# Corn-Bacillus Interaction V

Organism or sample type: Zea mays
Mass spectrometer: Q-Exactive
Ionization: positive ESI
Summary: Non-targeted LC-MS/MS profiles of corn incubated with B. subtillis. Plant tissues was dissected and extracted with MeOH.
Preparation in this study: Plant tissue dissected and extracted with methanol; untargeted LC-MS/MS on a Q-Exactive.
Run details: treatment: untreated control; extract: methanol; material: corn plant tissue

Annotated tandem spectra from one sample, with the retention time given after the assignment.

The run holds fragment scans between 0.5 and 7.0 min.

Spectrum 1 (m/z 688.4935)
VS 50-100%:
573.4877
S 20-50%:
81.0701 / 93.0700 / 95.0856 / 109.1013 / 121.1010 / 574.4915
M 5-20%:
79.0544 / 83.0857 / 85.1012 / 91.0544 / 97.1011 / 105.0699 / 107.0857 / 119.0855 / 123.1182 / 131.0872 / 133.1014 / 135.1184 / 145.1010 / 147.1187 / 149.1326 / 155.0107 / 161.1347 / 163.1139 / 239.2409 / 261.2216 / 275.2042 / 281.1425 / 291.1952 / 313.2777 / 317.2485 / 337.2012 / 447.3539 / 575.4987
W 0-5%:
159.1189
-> The ion is C37H71NO8P+. Class: Glycerophospholipids. (p = 0.97). Retention 5.7 min.
Assigned peaks: 337.2012 C19H29O5+; 317.2485 C21H33O2+; 291.1952 C18H27O3+; 261.2216 C18H29O+; 155.0107 C3H8O5P+; 149.1326 C11H17+; 145.1010 C11H13+; 133.1014 C10H13+; 121.1010 C9H13+; 119.0855 C9H11+; 109.1013 C8H13+; 107.0857 C8H11+; 105.0699 C8H9+; 97.1011 C7H13+; 95.0856 C7H11+; 93.0700 C7H9+; 91.0544 C7H7+; 85.1012 C6H13+; 83.0857 C6H11+; 81.0701 C6H9+; 79.0544 C6H7+

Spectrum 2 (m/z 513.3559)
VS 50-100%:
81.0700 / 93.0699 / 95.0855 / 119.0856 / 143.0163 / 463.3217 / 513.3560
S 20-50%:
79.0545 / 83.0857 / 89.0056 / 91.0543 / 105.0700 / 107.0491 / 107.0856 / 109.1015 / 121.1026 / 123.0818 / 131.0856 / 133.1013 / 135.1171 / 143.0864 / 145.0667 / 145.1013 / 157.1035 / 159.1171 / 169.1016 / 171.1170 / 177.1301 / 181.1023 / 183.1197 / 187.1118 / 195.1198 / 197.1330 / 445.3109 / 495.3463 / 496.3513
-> The ion is C32H49O5+. (p = 0.97). Retention 5.7 min.
Assigned peaks: 513.3560 C32H49O5+ precursor; 495.3463 C32H47O4+ (H2O lost); 463.3217 C31H43O3+ (CH6O2 lost); 445.3109 C31H41O2+ (CH8O3 lost); 197.1330 C15H17+; 187.1118 C13H15O+; 181.1023 C14H13+; 171.1170 C13H15+; 169.1016 C13H13+; 159.1171 C12H15+; 145.1013 C11H13+; 143.0864 C11H11+; 135.1171 C10H15+; 133.1013 C10H13+; 131.0856 C10H11+; 119.0856 C9H11+; 109.1015 C8H13+; 107.0856 C8H11+; 107.0491 C7H7O+; 105.0700 C8H9+; 95.0855 C7H11+; 93.0699 C7H9+; 91.0543 C7H7+; 83.0857 C6H11+; 81.0700 C6H9+; 79.0545 C6H7+

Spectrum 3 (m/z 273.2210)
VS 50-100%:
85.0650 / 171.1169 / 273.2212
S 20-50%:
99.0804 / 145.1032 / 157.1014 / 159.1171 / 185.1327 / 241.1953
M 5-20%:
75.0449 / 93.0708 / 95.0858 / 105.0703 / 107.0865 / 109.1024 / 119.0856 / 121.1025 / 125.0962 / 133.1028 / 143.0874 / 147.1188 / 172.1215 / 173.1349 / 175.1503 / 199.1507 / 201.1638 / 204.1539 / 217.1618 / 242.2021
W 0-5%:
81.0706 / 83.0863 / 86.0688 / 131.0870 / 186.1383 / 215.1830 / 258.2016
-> The ion is C19H29O+. (p = 0.99). Retention 6.3 min.
Assigned peaks: 273.2212 C19H29O+ precursor; 241.1953 C18H25+ (CH4O lost); 201.1638 C15H21+ (C4H8O lost); 185.1327 C14H17+ (C5H12O lost); 171.1169 C13H15+; 159.1171 C12H15+; 157.1014 C12H13+; 125.0962 C8H13O+; 119.0856 C9H11+; 107.0865 C8H11+; 105.0703 C8H9+; 99.0804 C6H11O+; 95.0858 C7H11+; 93.0708 C7H9+; 85.0650 C5H9O+; 83.0863 C6H11+; 81.0706 C6H9+

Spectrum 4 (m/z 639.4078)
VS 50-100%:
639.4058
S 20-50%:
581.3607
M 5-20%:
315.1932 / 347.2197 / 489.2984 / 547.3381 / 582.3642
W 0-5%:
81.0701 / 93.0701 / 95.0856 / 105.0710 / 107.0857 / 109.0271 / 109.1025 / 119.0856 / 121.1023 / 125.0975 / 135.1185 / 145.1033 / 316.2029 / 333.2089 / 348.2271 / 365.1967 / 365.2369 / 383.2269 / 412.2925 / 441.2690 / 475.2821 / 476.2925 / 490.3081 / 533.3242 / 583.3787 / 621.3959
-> Formula C33H48F2N10O ([M+H]+), rings plus double bonds: 14. No structure assigned. Retention 5.6 min.
Assigned peaks: 639.4058 C33H49F2N10O+ precursor; 621.3959 C33H47F2N10+ (H2O lost); 583.3787 C30H45F2N10+ (C3H4O lost); 581.3607 C30H43F2N10+ (C3H6O lost); 489.2984 C23H35F2N10+; 383.2269 C22H28FN4O+; 365.2369 C24H30FN2+; 347.2197 C22H29F2O+; 145.1033 C8H14FO+; 135.1185 C7H16FO+; 119.0856 C9H11+; 95.0856 C7H11+; 81.0701 C6H9+

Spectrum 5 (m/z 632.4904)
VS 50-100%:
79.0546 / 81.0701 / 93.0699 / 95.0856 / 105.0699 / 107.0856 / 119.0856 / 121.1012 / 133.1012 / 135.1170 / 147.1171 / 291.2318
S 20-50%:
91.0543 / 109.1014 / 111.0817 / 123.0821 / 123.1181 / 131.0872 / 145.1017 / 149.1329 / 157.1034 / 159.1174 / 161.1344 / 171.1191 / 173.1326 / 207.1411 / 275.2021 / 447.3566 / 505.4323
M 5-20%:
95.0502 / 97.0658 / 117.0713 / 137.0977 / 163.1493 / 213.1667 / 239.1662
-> Formula C38H65NO6 ([M+H]+), rings plus double bonds: 7. No structure assigned. Retention 6.4 min.
Assigned peaks: 291.2318 C19H31O2+; 275.2021 C18H27O2+; 239.1662 C17H21N+•; 173.1326 C13H17+; 163.1493 C12H19+; 159.1174 C12H15+; 149.1329 C11H17+; 147.1171 C11H15+; 145.1017 C11H13+; 135.1170 C10H15+; 133.1012 C10H13+; 121.1012 C9H13+; 119.0856 C9H11+; 109.1014 C8H13+; 107.0856 C8H11+; 105.0699 C8H9+; 97.0658 C6H9O+; 95.0856 C7H11+; 95.0502 C6H7O+; 93.0699 C7H9+; 91.0543 C7H7+; 81.0701 C6H9+; 79.0546 C6H7+

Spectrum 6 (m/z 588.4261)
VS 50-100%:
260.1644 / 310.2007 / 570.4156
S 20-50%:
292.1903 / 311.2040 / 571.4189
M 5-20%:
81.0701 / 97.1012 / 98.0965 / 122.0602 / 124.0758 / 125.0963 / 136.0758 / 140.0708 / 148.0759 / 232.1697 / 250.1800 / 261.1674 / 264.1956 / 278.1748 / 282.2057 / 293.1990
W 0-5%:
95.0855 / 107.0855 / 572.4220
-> The ion is C35H58NO6+. (p = 0.96). Retention 5.8 min.
Assigned peaks: 570.4156 C35H56NO5+ (H2O lost); 310.2007 C17H28NO4+; 292.1903 C17H26NO3+; 282.2057 C16H28NO3+; 278.1748 C16H24NO3+; 264.1956 C16H26NO2+; 260.1644 C16H22NO2+; 250.1800 C15H24NO2+; 232.1697 C15H22NO+; 148.0759 C9H10NO+; 140.0708 C7H10NO2+; 136.0758 C8H10NO+; 125.0963 C8H13O+; 124.0758 C7H10NO+; 122.0602 C7H8NO+; 107.0855 C8H11+; 98.0965 C6H12N+; 97.1012 C7H13+; 95.0855 C7H11+; 81.0701 C6H9+

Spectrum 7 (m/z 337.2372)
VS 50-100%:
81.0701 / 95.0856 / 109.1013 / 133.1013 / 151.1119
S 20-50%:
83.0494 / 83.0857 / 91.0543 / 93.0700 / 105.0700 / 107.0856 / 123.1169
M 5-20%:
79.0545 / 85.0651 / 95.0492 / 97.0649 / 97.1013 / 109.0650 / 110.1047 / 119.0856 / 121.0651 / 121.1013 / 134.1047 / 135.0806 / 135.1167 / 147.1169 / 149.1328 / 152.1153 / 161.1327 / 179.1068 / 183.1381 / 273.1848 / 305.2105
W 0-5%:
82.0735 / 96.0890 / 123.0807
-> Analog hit: FA 18:3;O | [M+H]+ | delta +42.0106 | +C2H2O. Likely C20H32O4, observed as [M+H]+. The link is tentative. Retention 5.4 min.
Assigned peaks: 161.1327 C12H17+; 151.1119 C10H15O+; 149.1328 C11H17+; 147.1169 C11H15+; 135.1167 C10H15+; 135.0806 C9H11O+; 133.1013 C10H13+; 123.1169 C9H15+; 123.0807 C8H11O+; 121.1013 C9H13+; 121.0651 C8H9O+; 119.0856 C9H11+; 109.1013 C8H13+; 109.0650 C7H9O+; 107.0856 C8H11+; 105.0700 C8H9+; 97.1013 C7H13+; 97.0649 C6H9O+; 95.0856 C7H11+; 95.0492 C6H7O+; 93.0700 C7H9+; 91.0543 C7H7+; 83.0857 C6H11+; 83.0494 C5H7O+; 81.0701 C6H9+; 79.0545 C6H7+

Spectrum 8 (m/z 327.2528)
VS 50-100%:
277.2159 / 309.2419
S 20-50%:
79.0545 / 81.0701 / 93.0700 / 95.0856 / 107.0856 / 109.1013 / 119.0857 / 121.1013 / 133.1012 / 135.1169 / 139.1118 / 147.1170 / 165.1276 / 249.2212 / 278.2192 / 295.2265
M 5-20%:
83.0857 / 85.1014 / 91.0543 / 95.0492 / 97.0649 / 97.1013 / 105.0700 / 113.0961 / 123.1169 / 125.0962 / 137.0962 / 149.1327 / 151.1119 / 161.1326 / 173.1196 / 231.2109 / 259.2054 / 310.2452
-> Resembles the [M+H]+ spectrum of methyl (2E,6E,10R)-10,11-dihydroxy-3,7,11-trimethyldodeca-2,6-dienoate (COC(=O)C=C(C)CCC=C(C)CCC(O)C(C)(C)O, m/z 285.2060); the precursor differs by +C3H6. Formula C19H34O4, [M+H]+. The link is tentative. Retention 5.3 min.
Assigned peaks: 309.2419 C19H33O3+ (H2O lost); 295.2265 C18H31O3+ (CH4O lost); 277.2159 C18H29O2+ (CH6O2 lost); 259.2054 C18H27O+ (CH8O3 lost); 249.2212 C17H29O+ (C2H6O3 lost); 231.2109 C17H27+ (C2H8O4 lost); 165.1276 C11H17O+; 161.1326 C12H17+; 151.1119 C10H15O+; 149.1327 C11H17+; 147.1170 C11H15+; 137.0962 C9H13O+; 135.1169 C10H15+; 133.1012 C10H13+; 125.0962 C8H13O+; 123.1169 C9H15+; 121.1013 C9H13+; 119.0857 C9H11+; 113.0961 C7H13O+; 109.1013 C8H13+; 107.0856 C8H11+; 105.0700 C8H9+; 97.1013 C7H13+; 95.0856 C7H11+; 95.0492 C6H7O+; 93.0700 C7H9+; 91.0543 C7H7+; 83.0857 C6H11+; 81.0701 C6H9+; 79.0545 C6H7+
